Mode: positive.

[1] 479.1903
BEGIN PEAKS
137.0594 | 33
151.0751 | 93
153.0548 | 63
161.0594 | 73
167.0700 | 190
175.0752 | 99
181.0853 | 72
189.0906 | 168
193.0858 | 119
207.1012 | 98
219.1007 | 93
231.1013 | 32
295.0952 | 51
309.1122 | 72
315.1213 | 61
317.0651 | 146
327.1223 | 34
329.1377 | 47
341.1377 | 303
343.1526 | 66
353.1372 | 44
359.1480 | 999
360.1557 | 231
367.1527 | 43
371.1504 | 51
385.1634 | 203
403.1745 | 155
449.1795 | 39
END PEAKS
The ion is C24H31O10+. Eluted at 5.1 min.
Fragment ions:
  151.0751 = C9H11O2+
  153.0548 = C8H9O3+
  161.0594 = C10H9O2+
  167.0700 = C9H11O3+
  175.0752 = C11H11O2+
  181.0853 = C10H13O3+
  189.0906 = C12H13O2+
  193.0858 = C11H13O3+
  207.1012 = C12H15O3+
  219.1007 = C13H15O3+
  317.0651 = C16H13O7+ (loss of C8H18O3)
  329.1377 = C19H21O5+ (loss of C5H10O5)
  341.1377 = C20H21O5+ (loss of C4H10O5)
  353.1372 = C21H21O5+ (loss of C3H10O5)
  359.1480 = C20H23O6+ (loss of C4H8O4)
  360.1557 = C20H24O6+•
  367.1527 = C22H23O5+ (loss of C2H8O5)
  385.1634 = C22H25O6+ (loss of C2H6O4)
  403.1745 = C22H27O7+ (loss of C2H4O3)

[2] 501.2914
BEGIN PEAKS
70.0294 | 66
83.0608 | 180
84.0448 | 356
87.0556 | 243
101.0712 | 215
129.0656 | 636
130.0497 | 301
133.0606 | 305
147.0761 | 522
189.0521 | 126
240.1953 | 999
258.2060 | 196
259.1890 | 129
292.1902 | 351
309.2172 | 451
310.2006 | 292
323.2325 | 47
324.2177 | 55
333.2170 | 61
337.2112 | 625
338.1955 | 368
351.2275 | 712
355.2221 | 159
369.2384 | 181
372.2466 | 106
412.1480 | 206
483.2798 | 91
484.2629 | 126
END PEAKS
Likely formula C23H40N4O8 ([M+H]+, ion C23H41N4O8+). Likely class: Carboxylic acids and derivatives. Eluted at 5.1 min.
Fragment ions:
  70.0294 = C3H4NO+
  83.0608 = C4H7N2+
  84.0448 = C4H6NO+
  87.0556 = C3H7N2O+
  101.0712 = C4H9N2O+
  129.0656 = C5H9N2O2+
  130.0497 = C5H8NO3+
  133.0606 = C4H9N2O3+
  147.0761 = C5H11N2O3+
  240.1953 = C14H26NO2+
  258.2060 = C14H28NO3+
  292.1902 = C17H26NO3+
  309.2172 = C17H29N2O3+ (loss of C6H12N2O5)
  310.2006 = C17H28NO4+ (loss of C6H13N3O4)
  323.2325 = C18H31N2O3+ (loss of C5H10N2O5)
  324.2177 = C18H30NO4+ (loss of C5H11N3O4)
  333.2170 = C19H29N2O3+ (loss of C4H12N2O5)
  337.2112 = C18H29N2O4+ (loss of C5H12N2O4)
  338.1955 = C18H28NO5+ (loss of C5H13N3O3)
  351.2275 = C19H31N2O4+ (loss of C4H10N2O4)
  355.2221 = C18H31N2O5+ (loss of C5H10N2O3)
  369.2384 = C19H33N2O5+ (loss of C4H8N2O3)
  483.2798 = C23H39N4O7+ (loss of H2O)

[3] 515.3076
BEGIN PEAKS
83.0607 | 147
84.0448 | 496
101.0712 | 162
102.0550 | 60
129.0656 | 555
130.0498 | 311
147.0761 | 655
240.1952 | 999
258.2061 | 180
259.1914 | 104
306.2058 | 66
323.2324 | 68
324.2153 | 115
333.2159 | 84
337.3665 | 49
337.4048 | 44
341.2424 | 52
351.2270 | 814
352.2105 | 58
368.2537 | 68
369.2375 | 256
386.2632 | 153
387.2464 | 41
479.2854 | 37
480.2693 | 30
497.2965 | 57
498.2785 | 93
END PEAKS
Likely formula C24H42N4O8 ([M+H]+, ion C24H43N4O8+). Likely class: Carboxylic acids and derivatives. Eluted at 5.1 min.
Fragment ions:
  83.0607 = C4H7N2+
  84.0448 = C4H6NO+
  101.0712 = C4H9N2O+
  102.0550 = C4H8NO2+
  129.0656 = C5H9N2O2+
  130.0498 = C5H8NO3+
  147.0761 = C5H11N2O3+
  240.1952 = C14H26NO2+
  258.2061 = C14H28NO3+
  259.1914 = C15H23N4+
  306.2058 = C18H28NO3+
  323.2324 = C18H31N2O3+ (loss of C6H12N2O5)
  324.2153 = C16H28N4O3+•
  341.2424 = C18H33N2O4+ (loss of C6H10N2O4)
  351.2270 = C19H31N2O4+ (loss of C5H12N2O4)
  368.2537 = C19H34N3O4+ (loss of C5H9NO4)
  369.2375 = C19H33N2O5+ (loss of C5H10N2O3)
  497.2965 = C24H41N4O7+ (loss of H2O)
Structure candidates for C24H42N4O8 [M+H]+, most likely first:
  NC(=O)CCC(NC(=O)CCCCCCCCCCCCC(=O)NC(CCC(N)=O)C(=O)O)C(=O)O (in silico) 0.20
  something else 0.80

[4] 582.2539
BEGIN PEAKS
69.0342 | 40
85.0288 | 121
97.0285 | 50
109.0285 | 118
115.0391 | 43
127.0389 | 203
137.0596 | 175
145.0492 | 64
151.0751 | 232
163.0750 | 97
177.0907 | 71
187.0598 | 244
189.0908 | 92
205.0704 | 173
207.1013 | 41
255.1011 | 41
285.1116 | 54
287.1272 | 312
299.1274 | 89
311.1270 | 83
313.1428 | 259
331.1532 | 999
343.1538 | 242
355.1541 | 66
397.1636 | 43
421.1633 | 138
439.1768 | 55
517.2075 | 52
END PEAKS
Likely formula C28H36O12 ([M+NH4]+, ion C28H40NO12+). Likely class: 2-arylbenzofuran flavonoids. Eluted at 5.2 min.
Fragment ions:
  69.0342 = C4H5O+
  85.0288 = C4H5O2+
  97.0285 = C5H5O2+
  109.0285 = C6H5O2+
  115.0391 = C5H7O3+
  127.0389 = C6H7O3+
  137.0596 = C8H9O2+
  145.0492 = C6H9O4+
  151.0751 = C9H11O2+
  163.0750 = C10H11O2+
  177.0907 = C11H13O2+
  187.0598 = C8H11O5+
  189.0908 = C12H13O2+
  205.0704 = C8H13O6+
  207.1013 = C12H15O3+
  255.1011 = C16H15O3+
  285.1116 = C17H17O4+
  287.1272 = C17H19O4+
  299.1274 = C18H19O4+
  311.1270 = C19H19O4+
  313.1428 = C19H21O4+
  331.1532 = C19H23O5+
  343.1538 = C20H23O5+
  355.1541 = C21H23O5+
  421.1633 = C25H25O6+ (loss of C3H15NO6)
  517.2075 = C27H33O10+ (loss of CH7NO2)
Structure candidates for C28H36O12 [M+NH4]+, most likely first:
  COc1cc(C2Oc3c(OC)cc(CCCO)cc3C2COC2OC(COC(C)=O)C(O)C(O)C2O)ccc1O (in silico) 0.15
  something else 0.85

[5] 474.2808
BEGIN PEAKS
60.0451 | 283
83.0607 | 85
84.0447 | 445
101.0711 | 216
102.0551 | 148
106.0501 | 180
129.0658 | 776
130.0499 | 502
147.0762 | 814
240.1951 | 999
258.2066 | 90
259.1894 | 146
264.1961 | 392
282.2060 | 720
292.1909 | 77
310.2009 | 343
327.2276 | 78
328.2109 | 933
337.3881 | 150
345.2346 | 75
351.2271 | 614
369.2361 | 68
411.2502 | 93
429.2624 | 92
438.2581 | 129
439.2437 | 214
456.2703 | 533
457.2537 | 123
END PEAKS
Likely formula C22H39N3O8 ([M+H]+, ion C22H40N3O8+). Likely class: Carboxylic acids and derivatives. Eluted at 5.2 min.
Fragment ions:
  60.0451 = C2H6NO+
  83.0607 = C4H7N2+
  84.0447 = C4H6NO+
  101.0711 = C4H9N2O+
  102.0551 = C4H8NO2+
  106.0501 = C3H8NO3+
  129.0658 = C5H9N2O2+
  130.0499 = C5H8NO3+
  147.0762 = C5H11N2O3+
  240.1951 = C14H26NO2+
  258.2066 = C14H28NO3+
  259.1894 = C14H27O4+
  264.1961 = C16H26NO2+
  282.2060 = C16H28NO3+ (loss of C6H12N2O5)
  292.1909 = C17H26NO3+ (loss of C5H14N2O5)
  310.2009 = C17H28NO4+ (loss of C5H12N2O4)
  327.2276 = C17H31N2O4+ (loss of C5H9NO4)
  328.2109 = C17H30NO5+ (loss of C5H10N2O3)
  351.2271 = C19H31N2O4+ (loss of C3H9NO4)
  439.2437 = C22H35N2O7+ (loss of H2O + NH3)
  456.2703 = C22H38N3O7+ (loss of H2O)
  457.2537 = C22H37N2O8+ (loss of NH3)

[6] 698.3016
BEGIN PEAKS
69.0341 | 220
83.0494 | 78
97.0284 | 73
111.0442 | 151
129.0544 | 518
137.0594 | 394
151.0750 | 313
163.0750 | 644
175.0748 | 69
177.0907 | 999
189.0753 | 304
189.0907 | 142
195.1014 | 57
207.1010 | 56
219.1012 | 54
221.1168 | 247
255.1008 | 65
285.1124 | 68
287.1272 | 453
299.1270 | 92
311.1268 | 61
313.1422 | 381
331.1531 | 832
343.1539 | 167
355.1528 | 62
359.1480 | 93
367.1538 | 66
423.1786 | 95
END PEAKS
Likely formula C33H44O15 ([M+NH4]+, ion C33H48NO15+). Eluted at 5.3 min.
Fragment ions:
  69.0341 = C4H5O+
  83.0494 = C5H7O+
  97.0284 = C5H5O2+
  111.0442 = C6H7O2+
  129.0544 = C6H9O3+
  137.0594 = C8H9O2+
  151.0750 = C9H11O2+
  163.0750 = C10H11O2+
  175.0748 = C11H11O2+
  177.0907 = C11H13O2+
  189.0753 = C8H13O5+
  189.0907 = C12H13O2+
  195.1014 = C11H15O3+
  207.1010 = C12H15O3+
  219.1012 = C13H15O3+
  221.1168 = C13H17O3+
  255.1008 = C16H15O3+
  285.1124 = C17H17O4+
  287.1272 = C17H19O4+
  299.1270 = C18H19O4+
  311.1268 = C19H19O4+
  313.1422 = C19H21O4+
  331.1531 = C19H23O5+
  343.1539 = C20H23O5+
  355.1528 = C21H23O5+
  359.1480 = C20H23O6+
  367.1538 = C22H23O5+

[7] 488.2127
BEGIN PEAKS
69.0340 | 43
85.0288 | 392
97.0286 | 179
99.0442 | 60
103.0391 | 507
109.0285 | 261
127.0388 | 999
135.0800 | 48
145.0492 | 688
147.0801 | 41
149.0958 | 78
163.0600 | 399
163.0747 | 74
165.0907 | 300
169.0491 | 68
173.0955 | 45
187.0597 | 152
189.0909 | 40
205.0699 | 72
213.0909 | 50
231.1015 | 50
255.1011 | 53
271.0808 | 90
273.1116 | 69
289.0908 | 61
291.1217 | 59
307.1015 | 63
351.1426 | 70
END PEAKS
Likely formula C22H30O11 ([M+NH4]+, ion C22H34NO11+). Likely class: Saccharolipids. Eluted at 5.5 min.
Fragment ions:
  69.0340 = C4H5O+
  85.0288 = C4H5O2+
  97.0286 = C5H5O2+
  99.0442 = C5H7O2+
  103.0391 = C4H7O3+
  109.0285 = C6H5O2+
  127.0388 = C6H7O3+
  135.0800 = C9H11O+
  145.0492 = C6H9O4+
  147.0801 = C10H11O+
  149.0958 = C10H13O+
  163.0600 = C6H11O5+
  163.0747 = C10H11O2+
  165.0907 = C10H13O2+
  169.0491 = C8H9O4+
  173.0955 = C12H13O+
  187.0597 = C8H11O5+
  189.0909 = C12H13O2+
  205.0699 = C8H13O6+
  213.0909 = C14H13O2+
  231.1015 = C14H15O3+
  255.1011 = C16H15O3+
  271.0808 = C12H15O7+
  289.0908 = C12H17O8+ (loss of C10H17NO3)
  291.1217 = C16H19O5+ (loss of C6H15NO6)
  307.1015 = C12H19O9+ (loss of C10H15NO2)
  351.1426 = C18H23O7+ (loss of C4H11NO4)
Structure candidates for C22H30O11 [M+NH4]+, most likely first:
  C=CCc1ccc(OC2OC(COC(=O)CC(C)(O)CC(=O)O)C(O)C(O)C2O)c(OC)c1 (in silico) 0.15
  something else 0.85

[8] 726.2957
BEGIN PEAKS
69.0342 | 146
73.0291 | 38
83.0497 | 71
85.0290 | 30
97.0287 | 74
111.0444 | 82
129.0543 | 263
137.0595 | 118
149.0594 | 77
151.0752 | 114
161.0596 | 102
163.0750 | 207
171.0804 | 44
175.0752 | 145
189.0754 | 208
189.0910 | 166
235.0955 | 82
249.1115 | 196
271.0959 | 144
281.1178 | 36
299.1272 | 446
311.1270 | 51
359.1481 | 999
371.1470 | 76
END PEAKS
Likely formula C34H44O16 ([M+NH4]+, ion C34H48NO16+). Eluted at 5.5 min.
Fragment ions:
  69.0342 = C4H5O+
  83.0497 = C5H7O+
  97.0287 = C5H5O2+
  111.0444 = C6H7O2+
  129.0543 = C6H9O3+
  137.0595 = C8H9O2+
  149.0594 = C9H9O2+
  151.0752 = C9H11O2+
  161.0596 = C10H9O2+
  163.0750 = C10H11O2+
  171.0804 = C12H11O+
  175.0752 = C11H11O2+
  189.0754 = C8H13O5+
  189.0910 = C12H13O2+
  235.0955 = C13H15O4+
  249.1115 = C14H17O4+
  271.0959 = C16H15O4+
  299.1272 = C18H19O4+
  311.1270 = C19H19O4+
  359.1481 = C20H23O6+

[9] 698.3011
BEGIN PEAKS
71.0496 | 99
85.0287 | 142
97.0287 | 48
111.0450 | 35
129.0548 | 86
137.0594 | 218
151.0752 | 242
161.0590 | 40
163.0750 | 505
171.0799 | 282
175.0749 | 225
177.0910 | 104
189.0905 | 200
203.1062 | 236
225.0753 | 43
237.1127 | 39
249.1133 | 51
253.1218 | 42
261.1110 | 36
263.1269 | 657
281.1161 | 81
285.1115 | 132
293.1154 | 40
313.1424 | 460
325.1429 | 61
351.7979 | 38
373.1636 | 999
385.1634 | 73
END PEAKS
Likely formula C33H44O15 ([M+NH4]+, ion C33H48NO15+). Eluted at 5.6 min.
Fragment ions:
  71.0496 = C4H7O+
  85.0287 = C4H5O2+
  97.0287 = C5H5O2+
  129.0548 = C6H9O3+
  137.0594 = C8H9O2+
  151.0752 = C9H11O2+
  161.0590 = C10H9O2+
  163.0750 = C10H11O2+
  171.0799 = C12H11O+
  175.0749 = C11H11O2+
  177.0910 = C11H13O2+
  189.0905 = C12H13O2+
  203.1062 = C13H15O2+
  225.0753 = C11H13O5+
  253.1218 = C17H17O2+
  263.1269 = C15H19O4+
  281.1161 = C18H17O3+
  285.1115 = C17H17O4+
  313.1424 = C19H21O4+
  325.1429 = C20H21O4+
  373.1636 = C21H25O6+
  385.1634 = C22H25O6+

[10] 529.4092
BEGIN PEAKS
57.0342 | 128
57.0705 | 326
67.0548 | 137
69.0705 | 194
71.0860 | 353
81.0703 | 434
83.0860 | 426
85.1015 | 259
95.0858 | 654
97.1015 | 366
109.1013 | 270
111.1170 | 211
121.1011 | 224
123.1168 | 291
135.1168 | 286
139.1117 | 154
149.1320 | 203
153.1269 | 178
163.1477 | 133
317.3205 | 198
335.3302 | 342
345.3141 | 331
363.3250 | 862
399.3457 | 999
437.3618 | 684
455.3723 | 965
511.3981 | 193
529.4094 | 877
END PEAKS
Best ion formula, uncertain: C30H57O7+. Eluted at 6.8 min.
Fragment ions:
  57.0342 = C3H5O+
  57.0705 = C4H9+
  67.0548 = C5H7+
  69.0705 = C5H9+
  71.0860 = C5H11+
  81.0703 = C6H9+
  83.0860 = C6H11+
  85.1015 = C6H13+
  95.0858 = C7H11+
  97.1015 = C7H13+
  109.1013 = C8H13+
  111.1170 = C8H15+
  121.1011 = C9H13+
  123.1168 = C9H15+
  135.1168 = C10H15+
  139.1117 = C9H15O+
  149.1320 = C11H17+
  153.1269 = C10H17O+
  163.1477 = C12H19+
  317.3205 = C23H41+
  335.3302 = C23H43O+ (loss of C7H14O6)
  363.3250 = C24H43O2+ (loss of C6H14O5)
  399.3457 = C24H47O4+ (loss of C6H10O3)
  437.3618 = C27H49O4+ (loss of C3H8O3)
  455.3723 = C27H51O5+ (loss of C3H6O2)
  511.3981 = C30H55O6+ (loss of H2O)
  529.4094 = precursor

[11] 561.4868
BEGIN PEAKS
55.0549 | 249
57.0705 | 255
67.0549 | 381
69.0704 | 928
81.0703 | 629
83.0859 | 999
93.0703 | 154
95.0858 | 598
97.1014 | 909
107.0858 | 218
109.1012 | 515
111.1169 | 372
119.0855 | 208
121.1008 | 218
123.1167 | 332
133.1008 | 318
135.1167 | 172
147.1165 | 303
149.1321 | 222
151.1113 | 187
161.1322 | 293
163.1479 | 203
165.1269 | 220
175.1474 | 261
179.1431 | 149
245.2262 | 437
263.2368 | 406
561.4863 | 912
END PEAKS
The ion is C36H65O4+. Eluted at 7.7 min.
Fragment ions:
  55.0549 = C4H7+
  57.0705 = C4H9+
  67.0549 = C5H7+
  69.0704 = C5H9+
  81.0703 = C6H9+
  83.0859 = C6H11+
  93.0703 = C7H9+
  95.0858 = C7H11+
  97.1014 = C7H13+
  107.0858 = C8H11+
  109.1012 = C8H13+
  111.1169 = C8H15+
  119.0855 = C9H11+
  121.1008 = C9H13+
  123.1167 = C9H15+
  133.1008 = C10H13+
  135.1167 = C10H15+
  147.1165 = C11H15+
  149.1321 = C11H17+
  151.1113 = C10H15O+
  161.1322 = C12H17+
  163.1479 = C12H19+
  165.1269 = C11H17O+
  175.1474 = C13H19+
  179.1431 = C12H19O+
  245.2262 = C18H29+
  263.2368 = C18H31O+
  561.4863 = precursor

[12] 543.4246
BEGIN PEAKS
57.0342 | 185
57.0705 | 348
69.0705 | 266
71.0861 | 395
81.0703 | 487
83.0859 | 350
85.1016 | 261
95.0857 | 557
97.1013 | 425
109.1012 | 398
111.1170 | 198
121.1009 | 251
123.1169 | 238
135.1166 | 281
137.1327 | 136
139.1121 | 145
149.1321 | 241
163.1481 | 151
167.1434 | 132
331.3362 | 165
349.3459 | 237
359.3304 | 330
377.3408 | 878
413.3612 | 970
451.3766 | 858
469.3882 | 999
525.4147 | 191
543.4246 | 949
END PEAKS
Formula only (level 4): C31H58O7, [M+H]+. Eluted at 8.2 min.
Fragment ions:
  57.0342 = C3H5O+
  57.0705 = C4H9+
  69.0705 = C5H9+
  71.0861 = C5H11+
  81.0703 = C6H9+
  83.0859 = C6H11+
  85.1016 = C6H13+
  95.0857 = C7H11+
  97.1013 = C7H13+
  109.1012 = C8H13+
  111.1170 = C8H15+
  121.1009 = C9H13+
  123.1169 = C9H15+
  135.1166 = C10H15+
  137.1327 = C10H17+
  139.1121 = C9H15O+
  149.1321 = C11H17+
  163.1481 = C12H19+
  167.1434 = C11H19O+
  331.3362 = C24H43+
  349.3459 = C24H45O+ (loss of C7H14O6)
  377.3408 = C25H45O2+ (loss of C6H14O5)
  413.3612 = C25H49O4+ (loss of C6H10O3)
  451.3766 = C28H51O4+ (loss of C3H8O3)
  469.3882 = C28H53O5+ (loss of C3H6O2)
  525.4147 = C31H57O6+ (loss of H2O)
  543.4246 = precursor

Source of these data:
Organism or sample type: Illicium verum
Acquired on: Orbitrap Fusion
Material: stem
Setting: botanical garden, adult live plants
Study: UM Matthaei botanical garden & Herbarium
Keywords: Plant peptides
